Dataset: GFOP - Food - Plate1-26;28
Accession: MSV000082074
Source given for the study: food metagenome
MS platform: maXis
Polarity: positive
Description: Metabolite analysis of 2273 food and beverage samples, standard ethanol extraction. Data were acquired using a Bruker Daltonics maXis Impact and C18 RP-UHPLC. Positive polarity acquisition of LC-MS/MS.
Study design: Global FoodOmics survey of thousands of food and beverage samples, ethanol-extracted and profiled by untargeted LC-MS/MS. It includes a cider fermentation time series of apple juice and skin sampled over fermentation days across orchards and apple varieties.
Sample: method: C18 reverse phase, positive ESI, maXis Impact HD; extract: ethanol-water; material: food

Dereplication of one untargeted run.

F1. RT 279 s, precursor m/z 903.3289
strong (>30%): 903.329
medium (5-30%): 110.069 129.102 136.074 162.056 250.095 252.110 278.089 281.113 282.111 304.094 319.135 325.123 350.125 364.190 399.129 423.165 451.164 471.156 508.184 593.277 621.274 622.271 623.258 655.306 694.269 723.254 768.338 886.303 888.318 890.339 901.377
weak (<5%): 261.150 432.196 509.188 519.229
Unknown.

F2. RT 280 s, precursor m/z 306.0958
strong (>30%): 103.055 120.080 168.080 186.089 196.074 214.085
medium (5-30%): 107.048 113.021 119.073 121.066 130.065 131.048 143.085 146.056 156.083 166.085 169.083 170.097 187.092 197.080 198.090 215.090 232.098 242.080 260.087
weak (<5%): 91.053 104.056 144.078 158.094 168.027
Likely formula C15H15NO6 ([M+H]+, ion C15H16NO6+).
Assigned peaks: 242.080: C14H12NO3+ (CH2O2 + H2O lost); 232.098: C13H14NO3+ (C2H2O3 lost); 214.085: C13H12NO2+ (C2H4O4 lost); 198.090: C13H12NO+; 196.074: C13H10NO+; 186.089: C12H12NO+; 170.097: C12H12N+; 168.080: C12H10N+; 168.027: C7H6NO4+; 166.085: C9H12NO2+; 143.085: C11H11+; 131.048: C9H7O+; 130.065: C9H8N+; 121.066: C8H9O+; 120.080: C8H10N+; 113.021: C5H5O3+; 107.048: C7H7O+; 103.055: C8H7+; 91.053: C7H7+

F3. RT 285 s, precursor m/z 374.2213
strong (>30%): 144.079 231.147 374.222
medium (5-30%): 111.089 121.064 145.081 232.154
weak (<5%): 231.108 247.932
Ion formula C24H28N3O+; adduct and structure open.
Assigned peaks: 374.222: precursor; 231.147: C14H19N2O+; 144.079: C10H10N+; 121.064: C8H9O+

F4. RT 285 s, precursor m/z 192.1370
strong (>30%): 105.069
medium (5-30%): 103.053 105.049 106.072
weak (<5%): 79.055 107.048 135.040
Ion formula C12H18NO+; adduct and structure open.
Assigned peaks: 107.048: C7H7O+ (C5H11N lost); 105.069: C8H9+ (C4H9NO lost); 103.053: C8H7+ (C4H11NO lost)

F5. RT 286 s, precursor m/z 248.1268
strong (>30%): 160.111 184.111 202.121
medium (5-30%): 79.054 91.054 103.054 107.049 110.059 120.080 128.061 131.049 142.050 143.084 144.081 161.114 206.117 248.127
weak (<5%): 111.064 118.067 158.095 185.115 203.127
Likely formula C14H17NO3 ([M+H]+, ion C14H18NO3+). Likely class: Carboxylic acids and derivatives.
Assigned peaks: 248.127: precursor; 206.117: C12H16NO2+ (C2H2O lost); 202.121: C13H16NO+ (CH2O2 lost); 184.111: C13H14N+ (CH2O2 + H2O lost); 160.111: C11H14N+ (C3H4O3 lost); 144.081: C10H10N+; 143.084: C11H11+; 142.050: C6H8NO3+; 131.049: C9H7O+; 120.080: C8H10N+; 110.059: C6H8NO+; 107.049: C7H7O+; 103.054: C8H7+; 91.054: C7H7+; 79.054: C6H7+
Candidates for C14H17NO3 [M+H]+, with the chance of each: 2-(4-oxopent-2-en-2-ylamino)-3-phenylpropanoic acid, CC(=O)C=C(C)NC(Cc1ccccc1)C(=O)O, p=0.44; none of these, p=0.56

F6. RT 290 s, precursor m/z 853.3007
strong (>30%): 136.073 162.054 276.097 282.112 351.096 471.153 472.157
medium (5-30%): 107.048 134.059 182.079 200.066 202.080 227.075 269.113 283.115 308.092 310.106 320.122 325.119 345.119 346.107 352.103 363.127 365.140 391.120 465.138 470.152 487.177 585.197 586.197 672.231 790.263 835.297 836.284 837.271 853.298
No annotation.

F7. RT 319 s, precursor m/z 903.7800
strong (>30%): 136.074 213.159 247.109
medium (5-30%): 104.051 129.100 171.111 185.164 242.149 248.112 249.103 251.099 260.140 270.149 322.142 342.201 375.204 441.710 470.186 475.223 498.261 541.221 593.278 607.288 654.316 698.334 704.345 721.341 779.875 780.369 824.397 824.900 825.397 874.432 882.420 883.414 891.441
Not annotated.

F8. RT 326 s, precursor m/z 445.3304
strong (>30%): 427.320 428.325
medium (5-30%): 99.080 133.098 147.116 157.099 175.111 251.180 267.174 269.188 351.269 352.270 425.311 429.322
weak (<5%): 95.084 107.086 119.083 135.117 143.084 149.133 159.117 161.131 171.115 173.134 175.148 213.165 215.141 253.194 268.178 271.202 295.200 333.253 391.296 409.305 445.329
Ion formula C28H45O4+; adduct and structure open.
Assigned peaks: 445.329: precursor; 427.320: C28H43O3+ (H2O lost); 351.269: C25H35O+ (C3H10O3 lost); 269.188: C19H25O+; 253.194: C19H25+; 175.148: C13H19+; 175.111: C12H15O+; 161.131: C12H17+; 159.117: C12H15+; 149.133: C11H17+; 147.116: C11H15+; 135.117: C10H15+; 99.080: C6H11O+; 95.084: C7H11+
